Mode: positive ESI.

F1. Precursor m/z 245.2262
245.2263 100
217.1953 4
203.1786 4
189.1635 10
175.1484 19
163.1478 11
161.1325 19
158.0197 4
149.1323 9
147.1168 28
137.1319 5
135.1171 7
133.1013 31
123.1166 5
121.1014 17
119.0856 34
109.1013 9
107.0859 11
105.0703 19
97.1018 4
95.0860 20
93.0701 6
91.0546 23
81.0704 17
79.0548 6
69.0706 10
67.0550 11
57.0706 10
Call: Composition C18H29+; not identified further. Retention time: 6.0 min.
Peak assignments: 245.2263 C18H29+ (precursor); 217.1953 C16H25+ (C2H4 lost); 189.1635 C14H21+ (C4H8 lost); 175.1484 C13H19+ (C5H10 lost); 163.1478 C12H19+ (C6H10 lost); 161.1325 C12H17+ (C6H12 lost); 149.1323 C11H17+ (C7H12 lost); 147.1168 C11H15+ (C7H14 lost); 137.1319 C10H17+; 135.1171 C10H15+; 133.1013 C10H13+; 123.1166 C9H15+; 121.1014 C9H13+; 119.0856 C9H11+; 109.1013 C8H13+; 107.0859 C8H11+; 105.0703 C8H9+; 97.1018 C7H13+; 95.0860 C7H11+; 93.0701 C7H9+; 91.0546 C7H7+; 81.0704 C6H9+; 79.0548 C6H7+; 69.0706 C5H9+; 67.0550 C5H7+; 57.0706 C4H9+

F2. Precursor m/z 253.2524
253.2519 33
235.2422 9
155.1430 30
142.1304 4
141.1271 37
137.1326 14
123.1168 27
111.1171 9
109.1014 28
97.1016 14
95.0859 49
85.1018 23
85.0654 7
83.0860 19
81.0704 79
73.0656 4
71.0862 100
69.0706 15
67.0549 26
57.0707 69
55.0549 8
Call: Composition C17H33O+; not identified further. Retention time: 6.0 min.
Peak assignments: 253.2519 C17H33O+ (precursor); 235.2422 C17H31+ (H2O lost); 155.1430 C10H19O+ (C7H14 lost); 141.1271 C9H17O+; 137.1326 C10H17+; 123.1168 C9H15+; 111.1171 C8H15+; 109.1014 C8H13+; 97.1016 C7H13+; 95.0859 C7H11+; 85.1018 C6H13+; 85.0654 C5H9O+; 83.0860 C6H11+; 81.0704 C6H9+; 73.0656 C4H9O+; 71.0862 C5H11+; 69.0706 C5H9+; 67.0549 C5H7+; 57.0707 C4H9+; 55.0549 C4H7+

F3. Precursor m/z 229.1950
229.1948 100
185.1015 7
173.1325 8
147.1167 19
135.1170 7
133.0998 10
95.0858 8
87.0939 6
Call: Composition C17H25+; not identified further. Retention time: 6.1 min.
Peak assignments: 229.1948 C17H25+ (precursor); 173.1325 C13H17+ (C4H8 lost); 147.1167 C11H15+ (C6H10 lost); 135.1170 C10H15+ (C7H10 lost); 95.0858 C7H11+

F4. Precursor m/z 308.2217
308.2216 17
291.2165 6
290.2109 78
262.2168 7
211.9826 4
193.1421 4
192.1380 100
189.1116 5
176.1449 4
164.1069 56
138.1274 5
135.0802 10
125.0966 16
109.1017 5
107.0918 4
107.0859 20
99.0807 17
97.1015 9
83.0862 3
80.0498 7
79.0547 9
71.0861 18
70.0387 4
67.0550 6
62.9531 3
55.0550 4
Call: Ion C18H30NO3+, likely [M+H]+ of C18H29NO3; structure open. Retention time: 6.1 min.
Peak assignments: 308.2216 C18H30NO3+ (precursor); 290.2109 C18H28NO2+ (H2O lost); 262.2168 C17H28NO+ (CH2O2 lost); 192.1380 C12H18NO+; 164.1069 C10H14NO+; 138.1274 C9H16N+; 135.0802 C9H11O+; 125.0966 C8H13O+; 109.1017 C8H13+; 107.0859 C8H11+; 99.0807 C6H11O+; 97.1015 C7H13+; 80.0498 C5H6N+; 79.0547 C6H7+; 71.0861 C5H11+; 67.0550 C5H7+; 55.0550 C4H7+

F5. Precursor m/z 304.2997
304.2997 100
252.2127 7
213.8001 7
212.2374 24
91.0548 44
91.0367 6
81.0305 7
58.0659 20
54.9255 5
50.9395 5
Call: Benzododecinium, CCCCCCCCCCCC[N+](C)(C)Cc1ccccc1 or a close isomer (C21H38N, [M]+). Retention time: 6.2 min.
Peak assignments: 304.2997 C21H38N+ (precursor); 212.2374 C14H30N+ (C7H8 lost); 91.0548 C7H7+; 58.0659 C3H8N+
Possible structures for C21H38N [M]+ (probability): Benzododecinium, CCCCCCCCCCCC[N+](C)(C)Cc1ccccc1 0.93; something else 0.07

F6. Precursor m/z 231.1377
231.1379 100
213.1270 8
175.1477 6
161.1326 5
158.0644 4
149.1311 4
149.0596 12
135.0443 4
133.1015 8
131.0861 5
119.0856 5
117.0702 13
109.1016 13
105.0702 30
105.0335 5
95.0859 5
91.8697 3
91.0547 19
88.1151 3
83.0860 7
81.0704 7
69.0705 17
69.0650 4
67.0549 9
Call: Composition C15H19O2+; not identified further. Retention time: 6.2 min.
Peak assignments: 231.1379 C15H19O2+ (precursor); 213.1270 C15H17O+ (H2O lost); 175.1477 C13H19+ (C2O2 lost); 161.1326 C12H17+ (C3H2O2 lost); 149.0596 C9H9O2+ (C6H10 lost); 135.0443 C8H7O2+ (C7H12 lost); 133.1015 C10H13+ (C5H6O2 lost); 131.0861 C10H11+; 119.0856 C9H11+; 117.0702 C9H9+; 109.1016 C8H13+; 105.0702 C8H9+; 105.0335 C7H5O+; 95.0859 C7H11+; 91.0547 C7H7+; 83.0860 C6H11+; 81.0704 C6H9+; 69.0705 C5H9+; 67.0549 C5H7+

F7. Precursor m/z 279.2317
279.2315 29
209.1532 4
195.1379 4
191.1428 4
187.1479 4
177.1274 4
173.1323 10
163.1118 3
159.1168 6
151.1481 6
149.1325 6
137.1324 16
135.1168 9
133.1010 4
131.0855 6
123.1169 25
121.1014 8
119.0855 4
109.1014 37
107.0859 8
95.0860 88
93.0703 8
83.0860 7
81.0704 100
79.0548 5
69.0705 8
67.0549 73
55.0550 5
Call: Composition C18H31O2+; not identified further. Retention time: 6.3 min.
Peak assignments: 279.2315 C18H31O2+ (precursor); 209.1532 C13H21O2+ (C5H10 lost); 151.1481 C11H19+; 149.1325 C11H17+; 137.1324 C10H17+; 135.1168 C10H15+; 131.0855 C10H11+; 123.1169 C9H15+; 121.1014 C9H13+; 119.0855 C9H11+; 109.1014 C8H13+; 107.0859 C8H11+; 95.0860 C7H11+; 93.0703 C7H9+; 83.0860 C6H11+; 81.0704 C6H9+; 79.0548 C6H7+; 69.0705 C5H9+; 67.0549 C5H7+; 55.0550 C4H7+

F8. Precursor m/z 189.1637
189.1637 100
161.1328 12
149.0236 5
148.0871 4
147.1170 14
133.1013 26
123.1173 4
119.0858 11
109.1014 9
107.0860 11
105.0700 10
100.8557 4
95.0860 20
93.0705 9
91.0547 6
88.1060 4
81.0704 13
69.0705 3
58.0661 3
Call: Composition C14H21+; not identified further. Retention time: 6.4 min.
Peak assignments: 189.1637 C14H21+ (precursor); 161.1328 C12H17+ (C2H4 lost); 147.1170 C11H15+ (C3H6 lost); 133.1013 C10H13+ (C4H8 lost); 123.1173 C9H15+ (C5H6 lost); 119.0858 C9H11+ (C5H10 lost); 109.1014 C8H13+ (C6H8 lost); 107.0860 C8H11+ (C6H10 lost); 105.0700 C8H9+ (C6H12 lost); 95.0860 C7H11+ (C7H10 lost); 93.0705 C7H9+ (C7H12 lost); 91.0547 C7H7+ (C7H14 lost); 81.0704 C6H9+; 69.0705 C5H9+

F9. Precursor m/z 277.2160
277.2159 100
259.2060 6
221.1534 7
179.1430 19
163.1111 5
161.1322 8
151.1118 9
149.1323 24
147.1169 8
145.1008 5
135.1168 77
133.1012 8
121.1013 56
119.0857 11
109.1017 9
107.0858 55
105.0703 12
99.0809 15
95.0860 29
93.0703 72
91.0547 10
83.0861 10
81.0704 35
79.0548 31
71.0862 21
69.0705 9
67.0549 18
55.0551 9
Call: Composition C18H29O2+; not identified further. Retention time: 6.5 min.
Peak assignments: 277.2159 C18H29O2+ (precursor); 259.2060 C18H27O+ (H2O lost); 221.1534 C14H21O2+ (C4H8 lost); 179.1430 C12H19O+ (C6H10O lost); 163.1111 C11H15O+; 161.1322 C12H17+; 151.1118 C10H15O+; 149.1323 C11H17+; 147.1169 C11H15+; 145.1008 C11H13+; 135.1168 C10H15+; 133.1012 C10H13+; 121.1013 C9H13+; 119.0857 C9H11+; 109.1017 C8H13+; 107.0858 C8H11+; 105.0703 C8H9+; 99.0809 C6H11O+; 95.0860 C7H11+; 93.0703 C7H9+; 91.0547 C7H7+; 83.0861 C6H11+; 81.0704 C6H9+; 79.0548 C6H7+; 71.0862 C5H11+; 69.0705 C5H9+; 67.0549 C5H7+; 55.0551 C4H7+

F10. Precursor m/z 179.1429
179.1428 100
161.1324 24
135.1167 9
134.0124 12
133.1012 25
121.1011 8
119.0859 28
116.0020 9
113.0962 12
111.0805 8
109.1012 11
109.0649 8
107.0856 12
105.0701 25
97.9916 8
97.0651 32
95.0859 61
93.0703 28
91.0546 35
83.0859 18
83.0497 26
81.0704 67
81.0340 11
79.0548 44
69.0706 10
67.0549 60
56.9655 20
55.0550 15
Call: Composition C12H19O+; not identified further. Retention time: 6.5 min.
Peak assignments: 179.1428 C12H19O+ (precursor); 161.1324 C12H17+ (H2O lost); 135.1167 C10H15+ (C2H4O lost); 133.1012 C10H13+ (C2H6O lost); 121.1011 C9H13+ (C3H6O lost); 119.0859 C9H11+ (C3H8O lost); 113.0962 C7H13O+ (C5H6 lost); 111.0805 C7H11O+ (C5H8 lost); 109.1012 C8H13+ (C4H6O lost); 109.0649 C7H9O+ (C5H10 lost); 107.0856 C8H11+ (C4H8O lost); 105.0701 C8H9+ (C4H10O lost); 97.0651 C6H9O+ (C6H10 lost); 95.0859 C7H11+ (C5H8O lost); 93.0703 C7H9+ (C5H10O lost); 91.0546 C7H7+ (C5H12O lost); 83.0859 C6H11+ (C6H8O lost); 83.0497 C5H7O+ (C7H12 lost); 81.0704 C6H9+ (C6H10O lost); 81.0340 C5H5O+ (C7H14 lost); 79.0548 C6H7+; 69.0706 C5H9+; 67.0549 C5H7+; 55.0550 C4H7+

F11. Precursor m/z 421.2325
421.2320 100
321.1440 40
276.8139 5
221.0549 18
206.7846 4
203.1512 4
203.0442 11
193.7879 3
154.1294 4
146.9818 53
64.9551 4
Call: Ion C18H39NaO7P+, likely [M+Na]+ of C18H39O7P; structure open. Retention time: 6.5 min.
Peak assignments: 421.2320 C18H39NaO7P+ (precursor); 321.1440 C12H27NaO6P+; 221.0549 C6H15NaO5P+; 203.0442 C6H13NaO4P+; 146.9818 C2H5NaO4P+
Possible structures for C18H39O7P [M+Na]+ (probability): Tri(butoxyethyl)phosphate, CCCCOCCOP(=O)(OCCOCCCC)OCCOCCCC 0.17; something else 0.83

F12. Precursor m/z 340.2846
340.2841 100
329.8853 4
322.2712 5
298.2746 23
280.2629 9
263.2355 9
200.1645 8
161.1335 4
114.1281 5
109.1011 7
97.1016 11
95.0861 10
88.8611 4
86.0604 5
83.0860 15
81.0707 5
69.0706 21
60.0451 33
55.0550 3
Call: Composition C20H38NO3+; not identified further. Retention time: 7.2 min.
Peak assignments: 340.2841 C20H38NO3+ (precursor); 298.2746 C18H36NO2+ (C2H2O lost); 280.2629 C18H34NO+ (C2H4O2 lost); 200.1645 C11H22NO2+; 161.1335 C12H17+; 114.1281 C7H16N+; 109.1011 C8H13+; 97.1016 C7H13+; 95.0861 C7H11+; 86.0604 C4H8NO+; 83.0860 C6H11+; 81.0707 C6H9+; 69.0706 C5H9+; 60.0451 C2H6NO+; 55.0550 C4H7+

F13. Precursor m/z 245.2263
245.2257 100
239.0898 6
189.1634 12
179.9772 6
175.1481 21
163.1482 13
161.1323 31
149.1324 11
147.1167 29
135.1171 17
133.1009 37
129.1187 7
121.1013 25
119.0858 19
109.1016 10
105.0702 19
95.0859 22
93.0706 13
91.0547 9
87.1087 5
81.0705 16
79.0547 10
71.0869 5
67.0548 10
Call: Composition C18H29+; not identified further. Retention time: 7.8 min.
Peak assignments: 245.2257 C18H29+ (precursor); 189.1634 C14H21+ (C4H8 lost); 175.1481 C13H19+ (C5H10 lost); 163.1482 C12H19+ (C6H10 lost); 161.1323 C12H17+ (C6H12 lost); 149.1324 C11H17+ (C7H12 lost); 147.1167 C11H15+ (C7H14 lost); 135.1171 C10H15+; 133.1009 C10H13+; 121.1013 C9H13+; 119.0858 C9H11+; 109.1016 C8H13+; 105.0702 C8H9+; 95.0859 C7H11+; 93.0706 C7H9+; 91.0547 C7H7+; 81.0705 C6H9+; 79.0547 C6H7+; 67.0548 C5H7+

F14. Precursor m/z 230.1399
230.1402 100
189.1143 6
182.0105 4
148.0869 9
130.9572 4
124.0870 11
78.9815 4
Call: Composition C12H16N5+; not identified further. Retention time: 8.2 min.
Peak assignments: 230.1402 C12H16N5+ (precursor); 189.1143 C10H13N4+ (C2H3N lost); 148.0869 C8H10N3+ (C4H6N2 lost); 124.0870 C6H10N3+

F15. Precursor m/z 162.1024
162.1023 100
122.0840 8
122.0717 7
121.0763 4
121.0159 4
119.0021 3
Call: Composition C9H12N3+; not identified further. Retention time: 11.7 min.
Peak assignments: 162.1023 C9H12N3+ (precursor); 122.0840 C7H10N2+•; 122.0717 C6H8N3+ (C3H4 lost); 121.0763 C7H9N2+ (C2H3N lost)

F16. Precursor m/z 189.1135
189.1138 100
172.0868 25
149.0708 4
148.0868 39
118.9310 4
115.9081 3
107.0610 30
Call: Composition C10H13N4+; not identified further. Retention time: 11.8 min.
Peak assignments: 189.1138 C10H13N4+ (precursor); 172.0868 C10H10N3+ (NH3 lost); 148.0868 C8H10N3+ (C2H3N lost); 107.0610 C6H7N2+ (C4H6N2 lost)

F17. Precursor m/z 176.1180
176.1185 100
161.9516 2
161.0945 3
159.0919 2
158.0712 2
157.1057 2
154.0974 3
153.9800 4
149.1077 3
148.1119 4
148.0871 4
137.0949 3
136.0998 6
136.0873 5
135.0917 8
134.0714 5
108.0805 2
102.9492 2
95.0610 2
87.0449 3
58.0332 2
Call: Composition C10H14N3+; not identified further. Retention time: 11.8 min.
Peak assignments: 176.1185 C10H14N3+ (precursor); 161.0945 C9H11N3+•; 159.0919 C10H11N2+ (NH3 lost); 149.1077 C9H13N2+ (HCN lost); 148.0871 C8H10N3+ (C2H4 lost); 137.0949 C7H11N3+•; 136.0998 C8H12N2+•; 136.0873 C7H10N3+ (C3H4 lost); 135.0917 C8H11N2+ (C2H3N lost); 134.0714 C7H8N3+ (C3H6 lost); 108.0805 C7H10N+ (C3H4N2 lost); 95.0610 C5H7N2+ (C5H7N lost)

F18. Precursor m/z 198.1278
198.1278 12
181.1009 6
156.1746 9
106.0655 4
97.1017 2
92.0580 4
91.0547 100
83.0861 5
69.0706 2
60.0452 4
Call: Composition C14H16N+; not identified further. Retention time: 11.8 min.
Peak assignments: 198.1278 C14H16N+ (precursor); 181.1009 C14H13+ (NH3 lost); 91.0547 C7H7+; 83.0861 C6H11+

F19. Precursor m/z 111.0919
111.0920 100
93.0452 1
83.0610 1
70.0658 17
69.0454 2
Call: Composition C6H11N2+; not identified further. Retention time: 11.8 min.
Peak assignments: 111.0920 C6H11N2+ (precursor); 83.0610 C4H7N2+ (C2H4 lost); 70.0658 C4H8N+ (C2H3N lost); 69.0454 C3H5N2+ (C3H6 lost)

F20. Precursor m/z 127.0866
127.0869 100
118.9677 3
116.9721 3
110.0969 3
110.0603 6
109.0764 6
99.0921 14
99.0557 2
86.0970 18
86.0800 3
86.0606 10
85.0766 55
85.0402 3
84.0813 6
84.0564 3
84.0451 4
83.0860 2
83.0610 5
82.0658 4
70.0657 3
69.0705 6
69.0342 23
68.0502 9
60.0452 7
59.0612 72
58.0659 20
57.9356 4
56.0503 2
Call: Ion C6H11N2O+, likely [M+H]+ of C6H10N2O; structure open. Retention time: 11.8 min.
Peak assignments: 127.0869 C6H11N2O+ (precursor); 110.0603 C6H8NO+ (NH3 lost); 109.0764 C6H9N2+ (H2O lost); 99.0921 C5H11N2+ (CO lost); 86.0606 C4H8NO+ (C2H3N lost); 85.0766 C4H9N2+ (C2H2O lost); 84.0813 C5H10N+ (HNCO lost); 84.0451 C4H6NO+ (C2H5N lost); 83.0610 C4H7N2+ (C2H4O lost); 82.0658 C5H8N+ (CH3NO lost); 70.0657 C4H8N+ (C2H3NO lost); 69.0705 C5H9+ (CH2N2O lost); 69.0342 C4H5O+ (C2H6N2 lost); 68.0502 C4H6N+ (C2H5NO lost); 60.0452 C2H6NO+ (C4H5N lost); 59.0612 C2H7N2+ (C4H4O lost); 58.0659 C3H8N+ (C3H3NO lost)
Possible structures for C6H10N2O [M+H]+ (probability): 2,4-dimethyl-4,5-dihydro-1H-pyrimidin-6-one, CC1=NC(C)CC(=O)N1 0.45; 2-methyl-1,4,5,6-tetrahydro-1,3-diazepin-7-one, CC1=NCCCC(=O)N1 0.06; something else 0.49

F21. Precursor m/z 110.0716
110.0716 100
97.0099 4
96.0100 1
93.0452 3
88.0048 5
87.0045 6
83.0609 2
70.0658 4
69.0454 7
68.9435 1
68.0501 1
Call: Composition C5H8N3+; not identified further. Retention time: 11.8 min.
Peak assignments: 110.0716 C5H8N3+ (precursor); 93.0452 C5H5N2+ (NH3 lost); 83.0609 C4H7N2+ (HCN lost); 70.0658 C4H8N+ (CN2 lost); 69.0454 C3H5N2+ (C2H3N lost); 68.0501 C4H6N+ (CH2N2 lost)

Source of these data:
Instrument: Q Exactive
Method: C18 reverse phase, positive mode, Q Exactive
Run type: blank
Dataset: ONR Primary - Stool and Plasma
Keywords: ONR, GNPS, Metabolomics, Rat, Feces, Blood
